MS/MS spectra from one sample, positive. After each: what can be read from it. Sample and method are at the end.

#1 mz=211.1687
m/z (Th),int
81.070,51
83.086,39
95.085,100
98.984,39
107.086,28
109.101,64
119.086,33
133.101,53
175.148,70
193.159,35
Likely formula C13H22O2 ([M+H]+, ion C13H23O2+). Confidence 0.79. Elutes at 9.9 min.
Peak assignments: m/z 193.159 C13H21O+ (loss of H2O); m/z 175.148 C13H19+ (loss of 2 H2O); m/z 133.101 C10H13+ (loss of C3H10O2); m/z 109.101 C8H13+ (loss of C5H10O2); m/z 107.086 C8H11+ (loss of C5H12O2); m/z 95.085 C7H11+ (loss of C6H12O2); m/z 83.086 C6H11+ (loss of C7H12O2); m/z 81.070 C6H9+ (loss of C7H14O2)

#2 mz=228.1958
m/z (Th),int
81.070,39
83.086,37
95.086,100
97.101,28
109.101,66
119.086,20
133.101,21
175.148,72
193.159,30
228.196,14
The ion is C13H26NO2+. Class: Fatty Acyls. Confidence 1.00. Elutes at 9.9 min.
Peak assignments: m/z 228.196 C13H26NO2+ (precursor); m/z 193.159 C13H21O+ (loss of H2O + NH3); m/z 175.148 C13H19+ (loss of 2 H2O + NH3); m/z 133.101 C10H13+ (loss of C3H13NO2); m/z 119.086 C9H11+ (loss of C4H15NO2); m/z 109.101 C8H13+ (loss of C5H13NO2); m/z 97.101 C7H13+ (loss of C6H13NO2); m/z 95.086 C7H11+ (loss of C6H15NO2); m/z 83.086 C6H11+ (loss of C7H15NO2); m/z 81.070 C6H9+ (loss of C7H17NO2)

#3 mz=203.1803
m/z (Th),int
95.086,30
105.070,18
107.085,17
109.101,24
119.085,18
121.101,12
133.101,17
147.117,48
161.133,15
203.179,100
The ion is C15H23+. Confidence 1.00. Elutes at 9.9 min.
Peak assignments: m/z 203.179 C15H23+ (precursor); m/z 161.133 C12H17+ (loss of C3H6); m/z 147.117 C11H15+ (loss of C4H8); m/z 133.101 C10H13+ (loss of C5H10); m/z 121.101 C9H13+ (loss of C6H10); m/z 119.085 C9H11+ (loss of C6H12); m/z 109.101 C8H13+ (loss of C7H10); m/z 107.085 C8H11+ (loss of C7H12); m/z 105.070 C8H9+ (loss of C7H14); m/z 95.086 C7H11+ (loss of C8H12)

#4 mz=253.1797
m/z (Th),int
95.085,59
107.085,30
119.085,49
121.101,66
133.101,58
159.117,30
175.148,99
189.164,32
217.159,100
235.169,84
Likely formula C15H24O3 ([M+H]+, ion C15H25O3+). Confidence 0.95. Elutes at 9.9 min.
Peak assignments: m/z 235.169 C15H23O2+ (loss of H2O); m/z 217.159 C15H21O+ (loss of 2 H2O); m/z 189.164 C14H21+ (loss of CH2O2 + H2O); m/z 175.148 C13H19+ (loss of C2H6O3); m/z 159.117 C12H15+ (loss of C3H10O3); m/z 133.101 C10H13+ (loss of C5H12O3); m/z 121.101 C9H13+ (loss of C6H12O3); m/z 119.085 C9H11+ (loss of C6H14O3); m/z 107.085 C8H11+ (loss of C7H14O3); m/z 95.085 C7H11+ (loss of C8H14O3)

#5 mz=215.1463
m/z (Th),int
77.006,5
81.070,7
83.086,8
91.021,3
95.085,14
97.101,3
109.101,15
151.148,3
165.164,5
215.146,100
Likely formula C12H22OS ([M+H]+, ion C12H23OS+). Confidence 0.91. Elutes at 10.0 min.
Peak assignments: m/z 215.146 C12H23OS+ (precursor); m/z 165.164 C12H21+ (loss of H2OS); m/z 151.148 C11H19+ (loss of CH4OS); m/z 109.101 C8H13+ (loss of C4H10OS); m/z 97.101 C7H13+ (loss of C5H10OS); m/z 95.085 C7H11+ (loss of C5H12OS); m/z 91.021 C3H7OS+ (loss of C9H16); m/z 83.086 C6H11+ (loss of C6H12OS); m/z 81.070 C6H9+ (loss of C6H14OS); m/z 77.006 C2H5OS+ (loss of C10H18)

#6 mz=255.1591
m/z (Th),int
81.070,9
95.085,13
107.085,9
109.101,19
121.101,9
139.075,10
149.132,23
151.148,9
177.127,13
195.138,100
The ion is C14H23O4+. Confidence 0.99. Elutes at 10.0 min.
Peak assignments: m/z 195.138 C12H19O2+ (loss of C2H4O2); m/z 177.127 C12H17O+ (loss of C2H6O3); m/z 151.148 C11H19+ (loss of C3H4O4); m/z 149.132 C11H17+ (loss of C3H6O4); m/z 139.075 C8H11O2+ (loss of C6H12O2); m/z 121.101 C9H13+ (loss of C5H10O4); m/z 109.101 C8H13+ (loss of C6H10O4); m/z 107.085 C8H11+ (loss of C6H12O4); m/z 95.085 C7H11+ (loss of C7H12O4); m/z 81.070 C6H9+ (loss of C8H14O4)

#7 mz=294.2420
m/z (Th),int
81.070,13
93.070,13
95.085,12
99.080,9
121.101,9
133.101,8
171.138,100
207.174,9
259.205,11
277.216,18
The ion is C18H32NO2+. Confidence 0.95. Elutes at 10.1 min.
Peak assignments: m/z 277.216 C18H29O2+ (loss of NH3); m/z 259.205 C18H27O+ (loss of H2O + NH3); m/z 207.174 C14H23O+ (loss of C4H9NO); m/z 171.138 C10H19O2+ (loss of C8H13N); m/z 133.101 C10H13+ (loss of C8H19NO2); m/z 121.101 C9H13+ (loss of C9H19NO2); m/z 99.080 C6H11O+ (loss of C12H21NO); m/z 95.085 C7H11+ (loss of C11H21NO2); m/z 93.070 C7H9+; m/z 81.070 C6H9+

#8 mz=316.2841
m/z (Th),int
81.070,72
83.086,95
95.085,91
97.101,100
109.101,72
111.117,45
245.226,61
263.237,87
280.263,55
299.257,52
The ion is C18H38NO3+. Confidence 1.00. Elutes at 10.1 min.
Peak assignments: m/z 299.257 C18H35O3+ (loss of NH3); m/z 280.263 C18H34NO+ (loss of 2 H2O); m/z 263.237 C18H31O+ (loss of 2 H2O + NH3); m/z 245.226 C18H29+ (loss of H9NO3); m/z 111.117 C8H15+; m/z 109.101 C8H13+; m/z 97.101 C7H13+; m/z 95.085 C7H11+; m/z 83.086 C6H11+; m/z 81.070 C6H9+

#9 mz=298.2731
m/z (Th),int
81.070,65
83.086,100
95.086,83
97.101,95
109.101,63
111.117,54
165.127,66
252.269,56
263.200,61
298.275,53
The ion is C18H36NO2+. Class: Fatty Acyls. Confidence 1.00. Elutes at 10.2 min.
Candidates for C18H35NO2 [M+H]+, with the chance of each: 0.17 CCCCCCCCCC(=O)CCCCCCCC(N)=O (in silico); 0.04 8-(3-octyloxiran-2-yl)octanamide, CCCCCCCCC1OC1CCCCCCCC(N)=O; 0.79 none of these
Peak assignments: m/z 298.275 C18H36NO2+ (precursor); m/z 252.269 C17H34N+ (loss of CH2O2); m/z 111.117 C8H15+ (loss of C10H21NO2); m/z 109.101 C8H13+ (loss of C10H23NO2); m/z 97.101 C7H13+; m/z 95.086 C7H11+; m/z 83.086 C6H11+; m/z 81.070 C6H9+

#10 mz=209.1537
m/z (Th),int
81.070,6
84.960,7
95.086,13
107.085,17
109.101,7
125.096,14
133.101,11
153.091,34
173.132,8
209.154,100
The ion is C13H21O2+. Confidence 1.00. Elutes at 10.2 min.
Peak assignments: m/z 209.154 C13H21O2+ (precursor); m/z 173.132 C13H17+ (loss of 2 H2O); m/z 153.091 C9H13O2+ (loss of C4H8); m/z 133.101 C10H13+ (loss of C3H8O2); m/z 125.096 C8H13O+ (loss of C5H8O); m/z 109.101 C8H13+ (loss of C5H8O2); m/z 107.085 C8H11+ (loss of C5H10O2); m/z 95.086 C7H11+ (loss of C6H10O2); m/z 81.070 C6H9+ (loss of C7H12O2)

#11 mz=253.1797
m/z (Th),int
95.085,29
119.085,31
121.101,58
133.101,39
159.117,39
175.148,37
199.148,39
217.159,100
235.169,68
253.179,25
Likely formula C15H24O3 ([M+H]+, ion C15H25O3+). Confidence 0.87. Elutes at 10.2 min.
Candidates for C15H24O3 [M+H]+, with the chance of each: 0.07 7-methylidene-10-oxo-4-propan-2-ylundec-5-enoic acid, C=C(C=CC(CCC(=O)O)C(C)C)CCC(C)=O; 0.06 tricinonoic acid, C=C(C=CC(CCC(C)=O)C(C)C)CCC(=O)O; 0.87 none of these
Peak assignments: m/z 253.179 C15H25O3+ (precursor); m/z 235.169 C15H23O2+ (loss of H2O); m/z 217.159 C15H21O+ (loss of 2 H2O); m/z 199.148 C15H19+ (loss of 3 H2O); m/z 175.148 C13H19+ (loss of C2H6O3); m/z 159.117 C12H15+ (loss of C3H10O3); m/z 133.101 C10H13+ (loss of C5H12O3); m/z 121.101 C9H13+ (loss of C6H12O3); m/z 119.085 C9H11+ (loss of C6H14O3); m/z 95.085 C7H11+ (loss of C8H14O3)

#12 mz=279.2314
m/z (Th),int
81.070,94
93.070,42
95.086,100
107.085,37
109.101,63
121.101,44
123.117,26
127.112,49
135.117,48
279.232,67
The ion is C18H31O2+. Class: Fatty Acyls. Confidence 1.00. Elutes at 10.2 min.
Peak assignments: m/z 279.232 C18H31O2+ (precursor); m/z 135.117 C10H15+ (loss of C8H16O2); m/z 127.112 C8H15O+ (loss of C10H16O); m/z 123.117 C9H15+ (loss of C9H16O2); m/z 121.101 C9H13+ (loss of C9H18O2); m/z 109.101 C8H13+ (loss of C10H18O2); m/z 107.085 C8H11+ (loss of C10H20O2); m/z 95.086 C7H11+ (loss of C11H20O2); m/z 93.070 C7H9+ (loss of C11H22O2); m/z 81.070 C6H9+ (loss of C12H22O2)

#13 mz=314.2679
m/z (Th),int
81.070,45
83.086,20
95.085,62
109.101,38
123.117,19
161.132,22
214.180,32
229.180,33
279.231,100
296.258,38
The ion is C18H36NO3+. Confidence 1.00. Elutes at 10.2 min.
Peak assignments: m/z 296.258 C18H34NO2+ (loss of H2O); m/z 279.231 C18H31O2+ (loss of H2O + NH3); m/z 229.180 C13H25O3+ (loss of C5H11N); m/z 214.180 C12H24NO2+ (loss of C6H12O); m/z 161.132 C12H17+ (loss of C6H19NO3); m/z 123.117 C9H15+ (loss of C9H21NO3); m/z 109.101 C8H13+; m/z 95.085 C7H11+; m/z 83.086 C6H11+; m/z 81.070 C6H9+

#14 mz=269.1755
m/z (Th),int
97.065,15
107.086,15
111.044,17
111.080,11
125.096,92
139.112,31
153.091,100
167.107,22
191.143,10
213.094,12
The ion is C15H25O4+. Confidence 1.00. Elutes at 10.2 min.
Peak assignments: m/z 191.143 C13H19O+ (loss of C2H6O3); m/z 167.107 C10H15O2+ (loss of C5H10O2); m/z 153.091 C9H13O2+ (loss of C6H12O2); m/z 139.112 C9H15O+ (loss of C6H10O3); m/z 125.096 C8H13O+ (loss of C7H12O3); m/z 111.080 C7H11O+ (loss of C8H14O3); m/z 111.044 C6H7O2+ (loss of C9H18O2); m/z 107.086 C8H11+ (loss of C7H14O4); m/z 97.065 C6H9O+ (loss of C9H16O3)

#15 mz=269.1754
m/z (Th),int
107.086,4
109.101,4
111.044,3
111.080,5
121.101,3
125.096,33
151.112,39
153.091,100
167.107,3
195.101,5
The ion is C15H25O4+. Confidence 1.00. Elutes at 10.3 min.
Peak assignments: m/z 195.101 C11H15O3+ (loss of C4H10O); m/z 153.091 C9H13O2+ (loss of C6H12O2); m/z 151.112 C10H15O+ (loss of C5H10O3); m/z 125.096 C8H13O+ (loss of C7H12O3); m/z 111.080 C7H11O+ (loss of C8H14O3)

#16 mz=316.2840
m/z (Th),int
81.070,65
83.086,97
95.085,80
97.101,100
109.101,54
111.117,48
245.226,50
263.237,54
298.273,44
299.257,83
The ion is C18H38NO3+. Class: Fatty Acyls. Confidence 1.00. Elutes at 10.3 min.
Peak assignments: m/z 299.257 C18H35O3+ (loss of NH3); m/z 298.273 C18H36NO2+ (loss of H2O); m/z 263.237 C18H31O+ (loss of 2 H2O + NH3); m/z 245.226 C18H29+ (loss of H9NO3); m/z 111.117 C8H15+; m/z 109.101 C8H13+; m/z 97.101 C7H13+; m/z 95.085 C7H11+; m/z 83.086 C6H11+; m/z 81.070 C6H9+

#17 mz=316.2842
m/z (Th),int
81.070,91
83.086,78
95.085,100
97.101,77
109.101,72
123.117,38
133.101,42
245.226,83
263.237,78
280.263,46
The ion is C18H38NO3+. Confidence 1.00. Elutes at 10.4 min.
Peak assignments: m/z 280.263 C18H34NO+ (loss of 2 H2O); m/z 263.237 C18H31O+ (loss of 2 H2O + NH3); m/z 245.226 C18H29+ (loss of H9NO3); m/z 133.101 C10H13+ (loss of C8H25NO3); m/z 123.117 C9H15+ (loss of C9H23NO3); m/z 109.101 C8H13+; m/z 97.101 C7H13+; m/z 95.085 C7H11+; m/z 83.086 C6H11+; m/z 81.070 C6H9+

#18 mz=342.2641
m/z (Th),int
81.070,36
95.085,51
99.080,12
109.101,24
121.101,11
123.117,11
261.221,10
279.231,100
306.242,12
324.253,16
The ion is C19H36NO4+. Confidence 0.99. Elutes at 10.5 min.
Peak assignments: m/z 324.253 C19H34NO3+ (loss of H2O); m/z 306.242 C19H32NO2+ (loss of 2 H2O); m/z 279.231 C18H31O2+ (loss of CH5NO2); m/z 261.221 C18H29O+ (loss of CH7NO3); m/z 123.117 C9H15+; m/z 121.101 C9H13+; m/z 109.101 C8H13+; m/z 99.080 C6H11O+; m/z 95.085 C7H11+; m/z 81.070 C6H9+

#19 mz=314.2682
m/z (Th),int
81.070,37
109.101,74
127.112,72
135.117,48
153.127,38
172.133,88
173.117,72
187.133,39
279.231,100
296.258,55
The ion is C18H36NO3+. Class: Fatty Acyls. Confidence 1.00. Elutes at 10.5 min.
Peak assignments: m/z 296.258 C18H34NO2+ (loss of H2O); m/z 279.231 C18H31O2+ (loss of H2O + NH3); m/z 187.133 C10H19O3+ (loss of C8H17N); m/z 173.117 C9H17O3+ (loss of C9H19N); m/z 172.133 C9H18NO2+ (loss of C9H18O); m/z 153.127 C10H17O+ (loss of C8H19NO2); m/z 135.117 C10H15+ (loss of C8H21NO3); m/z 127.112 C8H15O+ (loss of C10H21NO2); m/z 109.101 C8H13+; m/z 81.070 C6H9+

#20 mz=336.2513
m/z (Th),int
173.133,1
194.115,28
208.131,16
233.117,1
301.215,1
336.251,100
The ion is C18H35NNaO3+. This ion alone may not settle the call. Confidence 0.91. Elutes at 10.5 min.
Peak assignments: m/z 336.251 C18H35NNaO3+ (precursor); m/z 208.131 C10H19NNaO2+ (loss of C8H16O); m/z 194.115 C9H17NNaO2+ (loss of C9H18O); m/z 173.133 C13H17+ (loss of C5H18NNaO3)

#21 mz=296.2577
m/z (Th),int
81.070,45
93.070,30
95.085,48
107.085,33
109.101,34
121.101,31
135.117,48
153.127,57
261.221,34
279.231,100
The ion is C18H34NO2+. Confidence 1.00. Elutes at 10.5 min.
Peak assignments: m/z 279.231 C18H31O2+ (loss of NH3); m/z 261.221 C18H29O+ (loss of H2O + NH3); m/z 153.127 C10H17O+ (loss of C8H17NO); m/z 135.117 C10H15+ (loss of C8H19NO2); m/z 121.101 C9H13+ (loss of C9H21NO2); m/z 109.101 C8H13+ (loss of C10H21NO2); m/z 107.085 C8H11+ (loss of C10H23NO2); m/z 95.085 C7H11+; m/z 93.070 C7H9+; m/z 81.070 C6H9+

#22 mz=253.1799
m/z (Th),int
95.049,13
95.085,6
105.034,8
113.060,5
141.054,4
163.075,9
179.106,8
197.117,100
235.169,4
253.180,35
Likely formula C15H24O3 ([M+H]+, ion C15H25O3+). Confidence 0.97. Elutes at 10.5 min.
Peak assignments: m/z 253.180 C15H25O3+ (precursor); m/z 235.169 C15H23O2+ (loss of H2O); m/z 197.117 C11H17O3+ (loss of C4H8); m/z 179.106 C11H15O2+ (loss of C4H10O); m/z 113.060 C6H9O2+ (loss of C9H16O); m/z 105.034 C7H5O+ (loss of C8H20O2); m/z 95.085 C7H11+ (loss of C8H14O3); m/z 95.049 C6H7O+ (loss of C9H18O2)

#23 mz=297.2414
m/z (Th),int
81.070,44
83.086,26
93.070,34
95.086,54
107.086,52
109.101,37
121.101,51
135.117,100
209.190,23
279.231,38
The ion is C18H33O3+. Confidence 1.00. Elutes at 10.6 min.
Peak assignments: m/z 279.231 C18H31O2+ (loss of H2O); m/z 209.190 C14H25O+ (loss of C4H8O2); m/z 135.117 C10H15+ (loss of C8H18O3); m/z 121.101 C9H13+ (loss of C9H20O3); m/z 109.101 C8H13+ (loss of C10H20O3); m/z 107.086 C8H11+ (loss of C10H22O3); m/z 95.086 C7H11+; m/z 93.070 C7H9+; m/z 83.086 C6H11+; m/z 81.070 C6H9+

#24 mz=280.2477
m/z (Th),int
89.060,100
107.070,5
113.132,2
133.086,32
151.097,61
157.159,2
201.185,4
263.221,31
Likely formula C14H30O4 ([M+NH4]+, ion C14H34NO4+). Class: Organooxygen compounds. Confidence 0.99. Elutes at 10.6 min.
Candidates for C14H30O4 [M+NH4]+, with the chance of each: 0.43 2-[2-(2-octoxyethoxy)ethoxy]ethanol, CCCCCCCCOCCOCCOCCO; 0.57 none of these
Peak assignments: m/z 263.221 C14H31O4+ (loss of NH3); m/z 201.185 C12H25O2+ (loss of C2H9NO2); m/z 151.097 C6H15O4+ (loss of C8H19N); m/z 107.070 C4H11O3+ (loss of C10H23NO)

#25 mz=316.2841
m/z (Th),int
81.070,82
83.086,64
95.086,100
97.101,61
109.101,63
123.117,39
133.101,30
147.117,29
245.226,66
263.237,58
The ion is C18H38NO3+. Confidence 1.00. Elutes at 10.6 min.
Peak assignments: m/z 263.237 C18H31O+ (loss of 2 H2O + NH3); m/z 245.226 C18H29+ (loss of H9NO3); m/z 147.117 C11H15+ (loss of C7H23NO3); m/z 133.101 C10H13+ (loss of C8H25NO3); m/z 123.117 C9H15+ (loss of C9H23NO3); m/z 109.101 C8H13+; m/z 97.101 C7H13+; m/z 95.086 C7H11+; m/z 83.086 C6H11+; m/z 81.070 C6H9+

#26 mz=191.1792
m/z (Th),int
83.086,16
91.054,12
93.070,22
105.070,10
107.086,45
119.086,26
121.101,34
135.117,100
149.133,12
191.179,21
The ion is C14H23+. Possibly formed in the source. Confidence 1.00. Elutes at 10.6 min.
Peak assignments: m/z 191.179 C14H23+ (precursor); m/z 149.133 C11H17+ (loss of C3H6); m/z 135.117 C10H15+ (loss of C4H8); m/z 121.101 C9H13+ (loss of C5H10); m/z 119.086 C9H11+ (loss of C5H12); m/z 107.086 C8H11+ (loss of C6H12); m/z 105.070 C8H9+ (loss of C6H14); m/z 93.070 C7H9+ (loss of C7H14); m/z 91.054 C7H7+ (loss of C7H16); m/z 83.086 C6H11+ (loss of C8H12)

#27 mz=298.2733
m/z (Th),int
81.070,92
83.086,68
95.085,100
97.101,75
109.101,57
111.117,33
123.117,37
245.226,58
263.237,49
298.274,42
The ion is C18H36NO2+. Class: Fatty Acyls. Confidence 1.00. Elutes at 10.6 min.
Peak assignments: m/z 298.274 C18H36NO2+ (precursor); m/z 263.237 C18H31O+ (loss of H2O + NH3); m/z 245.226 C18H29+ (loss of 2 H2O + NH3); m/z 123.117 C9H15+ (loss of C9H21NO2); m/z 111.117 C8H15+ (loss of C10H21NO2); m/z 109.101 C8H13+ (loss of C10H23NO2); m/z 97.101 C7H13+; m/z 95.085 C7H11+; m/z 83.086 C6H11+; m/z 81.070 C6H9+

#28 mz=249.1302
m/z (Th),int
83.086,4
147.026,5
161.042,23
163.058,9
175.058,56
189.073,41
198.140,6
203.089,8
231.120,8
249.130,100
The ion is C15H21OS+. Confidence 0.91. Elutes at 10.6 min.
Peak assignments: m/z 249.130 C15H21OS+ (precursor); m/z 231.120 C15H19S+ (loss of H2O); m/z 203.089 C13H15S+ (loss of C2H6O); m/z 189.073 C12H13S+ (loss of C3H8O); m/z 175.058 C11H11S+ (loss of C4H10O); m/z 163.058 C10H11S+ (loss of C5H10O); m/z 161.042 C10H9S+ (loss of C5H12O); m/z 147.026 C9H7S+ (loss of C6H14O); m/z 83.086 C6H11+ (loss of C9H10OS)

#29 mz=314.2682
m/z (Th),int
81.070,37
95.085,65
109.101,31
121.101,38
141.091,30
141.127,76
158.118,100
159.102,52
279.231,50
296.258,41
The ion is C18H36NO3+. Confidence 1.00. Elutes at 10.6 min.
Peak assignments: m/z 296.258 C18H34NO2+ (loss of H2O); m/z 279.231 C18H31O2+ (loss of H2O + NH3); m/z 159.102 C8H15O3+ (loss of C10H21N); m/z 158.118 C8H16NO2+ (loss of C10H20O); m/z 141.127 C9H17O+ (loss of C9H19NO2); m/z 141.091 C8H13O2+ (loss of C10H23NO); m/z 121.101 C9H13+ (loss of C9H23NO3); m/z 109.101 C8H13+; m/z 95.085 C7H11+; m/z 81.070 C6H9+

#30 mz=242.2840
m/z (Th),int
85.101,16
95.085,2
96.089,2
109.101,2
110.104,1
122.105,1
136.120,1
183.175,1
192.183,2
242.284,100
The ion is C16H36N+. Class: Organonitrogen compounds. Confidence 1.00. Elutes at 10.6 min.
Peak assignments: m/z 242.284 C16H36N+ (precursor); m/z 85.101 C6H13+ (loss of C10H23N)

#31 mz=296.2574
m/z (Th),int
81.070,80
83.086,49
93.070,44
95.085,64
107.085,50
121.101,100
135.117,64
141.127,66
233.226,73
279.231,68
The ion is C18H34NO2+. Confidence 0.98. May be an in-source fragment of scan 29. Elutes at 10.6 min.
Peak assignments: m/z 279.231 C18H31O2+ (loss of NH3); m/z 233.226 C17H29+ (loss of CH5NO2); m/z 141.127 C9H17O+ (loss of C9H17NO); m/z 135.117 C10H15+ (loss of C8H19NO2); m/z 121.101 C9H13+ (loss of C9H21NO2); m/z 107.085 C8H11+ (loss of C10H23NO2); m/z 95.085 C7H11+; m/z 93.070 C7H9+; m/z 83.086 C6H11+; m/z 81.070 C6H9+

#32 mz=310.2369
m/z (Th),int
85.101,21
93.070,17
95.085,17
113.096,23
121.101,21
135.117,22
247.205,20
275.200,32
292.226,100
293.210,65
The ion is C18H32NO3+. Confidence 0.99. Elutes at 10.7 min.
Peak assignments: m/z 293.210 C18H29O3+ (loss of NH3); m/z 292.226 C18H30NO2+ (loss of H2O); m/z 275.200 C18H27O2+ (loss of H2O + NH3); m/z 247.205 C17H27O+ (loss of CH5NO2); m/z 135.117 C10H15+ (loss of C8H17NO3); m/z 121.101 C9H13+ (loss of C9H19NO3); m/z 113.096 C7H13O+ (loss of C11H19NO2); m/z 95.085 C7H11+; m/z 93.070 C7H9+; m/z 85.101 C6H13+

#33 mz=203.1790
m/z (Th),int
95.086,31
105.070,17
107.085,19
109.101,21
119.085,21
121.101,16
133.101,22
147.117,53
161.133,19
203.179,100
The ion is C15H23+. Confidence 1.00. Elutes at 10.7 min.
Peak assignments: m/z 203.179 C15H23+ (precursor); m/z 161.133 C12H17+ (loss of C3H6); m/z 147.117 C11H15+ (loss of C4H8); m/z 133.101 C10H13+ (loss of C5H10); m/z 121.101 C9H13+ (loss of C6H10); m/z 119.085 C9H11+ (loss of C6H12); m/z 109.101 C8H13+ (loss of C7H10); m/z 107.085 C8H11+ (loss of C7H12); m/z 105.070 C8H9+ (loss of C7H14); m/z 95.086 C7H11+ (loss of C8H12)

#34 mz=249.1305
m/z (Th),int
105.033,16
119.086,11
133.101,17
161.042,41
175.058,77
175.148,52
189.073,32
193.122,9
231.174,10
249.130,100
The ion is C15H21OS+. Confidence 0.91. Elutes at 10.7 min.
Peak assignments: m/z 249.130 C15H21OS+ (precursor); m/z 189.073 C12H13S+ (loss of C3H8O); m/z 175.148 C13H19+ (loss of C2H2OS); m/z 175.058 C11H11S+ (loss of C4H10O); m/z 161.042 C10H9S+ (loss of C5H12O); m/z 133.101 C10H13+ (loss of C5H8OS); m/z 119.086 C9H11+ (loss of C6H10OS); m/z 105.033 C7H5O+ (loss of C8H16S)

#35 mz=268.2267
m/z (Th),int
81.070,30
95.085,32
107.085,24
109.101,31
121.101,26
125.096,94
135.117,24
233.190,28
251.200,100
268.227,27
The ion is C16H30NO2+. Confidence 0.99. Elutes at 10.8 min.
Peak assignments: m/z 268.227 C16H30NO2+ (precursor); m/z 251.200 C16H27O2+ (loss of NH3); m/z 233.190 C16H25O+ (loss of H2O + NH3); m/z 135.117 C10H15+ (loss of C6H15NO2); m/z 125.096 C8H13O+ (loss of C8H17NO); m/z 121.101 C9H13+ (loss of C7H17NO2); m/z 109.101 C8H13+ (loss of C8H17NO2); m/z 107.085 C8H11+ (loss of C8H19NO2); m/z 95.085 C7H11+ (loss of C9H19NO2); m/z 81.070 C6H9+ (loss of C10H21NO2)

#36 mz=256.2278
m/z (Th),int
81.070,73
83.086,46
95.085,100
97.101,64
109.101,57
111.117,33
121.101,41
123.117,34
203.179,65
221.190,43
The ion is C15H30NO2+. Confidence 0.99. Elutes at 10.8 min.
Peak assignments: m/z 221.190 C15H25O+ (loss of H2O + NH3); m/z 203.179 C15H23+ (loss of 2 H2O + NH3); m/z 123.117 C9H15+ (loss of C6H15NO2); m/z 121.101 C9H13+ (loss of C6H17NO2); m/z 111.117 C8H15+ (loss of C7H15NO2); m/z 109.101 C8H13+ (loss of C7H17NO2); m/z 97.101 C7H13+ (loss of C8H17NO2); m/z 95.085 C7H11+ (loss of C8H19NO2); m/z 83.086 C6H11+ (loss of C9H19NO2); m/z 81.070 C6H9+ (loss of C9H21NO2)

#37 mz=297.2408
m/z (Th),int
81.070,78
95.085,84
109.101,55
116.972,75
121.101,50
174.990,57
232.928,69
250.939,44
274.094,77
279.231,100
The ion is C18H33O3+. Confidence 1.00. Elutes at 10.8 min.
Peak assignments: m/z 279.231 C18H31O2+ (loss of H2O); m/z 121.101 C9H13+ (loss of C9H20O3); m/z 109.101 C8H13+ (loss of C10H20O3); m/z 95.085 C7H11+; m/z 81.070 C6H9+

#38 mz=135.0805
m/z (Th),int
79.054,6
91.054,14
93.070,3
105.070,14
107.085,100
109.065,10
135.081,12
The ion is C9H11O+. Class: Benzene and substituted derivatives. Confidence 1.00. Elutes at 10.8 min.
Peak assignments: m/z 135.081 C9H11O+ (precursor); m/z 109.065 C7H9O+ (loss of C2H2); m/z 107.085 C8H11+ (loss of CO); m/z 105.070 C8H9+ (loss of CH2O); m/z 91.054 C7H7+ (loss of C2H4O); m/z 79.054 C6H7+ (loss of C3H4O)
